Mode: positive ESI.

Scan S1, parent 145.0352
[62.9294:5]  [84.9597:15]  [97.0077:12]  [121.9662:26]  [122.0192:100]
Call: Unassigned. Retention time: 6.7 min.

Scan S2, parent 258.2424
[57.0703:12](C4H9+)  [58.0656:50](C3H8N+)  [62.0604:12](C2H8NO+)  [71.0858:4](C5H11+)  [72.0448:12](C3H6NO+)  [85.1012:4](C6H13+)  [212.2368:5](C14H30N+ (loss of CH2O2))  [230.2480:100](C14H32NO+ (loss of CO))  [231.2503:4]  [240.2323:36](C15H30NO+ (loss of H2O))  [240.2690:6]  [258.2440:36](C15H32NO2+ precursor)
Call: The ion is C15H32NO2+. Class: Carboxylic acids and derivatives. Retention time: 10.6 min.

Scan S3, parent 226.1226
[90.9766:10]  [91.0542:100](C7H7+)  [148.0754:5](C9H10NO+ (loss of C6H6))  [181.1013:7](C14H13+ (loss of CH3NO))  [226.1225:14](C15H16NO+ precursor)
Call: The ion is C15H16NO+. Retention time: 10.4 min.

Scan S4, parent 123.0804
[56.9653:19]  [67.0545:5](C5H7+ (loss of C3H4O))  [70.0130:6]  [79.0180:51](C5H3O+ (loss of C3H8))  [81.0701:10](C6H9+ (loss of C2H2O))  [88.0232:33]  [95.0854:4](C7H11+ (loss of CO))  [100.0243:4]  [123.0804:100](C8H11O+ precursor)
Call: Likely formula C8H10O ([M+H]+, ion C8H11O+). Retention time: 10.3 min.

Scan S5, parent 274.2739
[88.0757:13](C4H10NO+)  [106.0862:5](C4H12NO2+)  [121.0283:4]  [243.1009:2]  [274.2738:100](C16H36NO2+ precursor)
Call: The ion is C16H36NO2+. Retention time: 10.3 min.
Possible structures (probability): Palmitic acid, CCCCCCCCCCCCCCCC(=O)O as [M+NH4]+ 0.30; Lauryldiethanolamine, CCCCCCCCCCCCN(CCO)CCO as [M+H]+ 0.30; other 0.40

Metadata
Mass spectrometer: Q Exactive
Sample metadata: run type: blank
Dataset: Fecal characterization test dataset
Keywords: feces
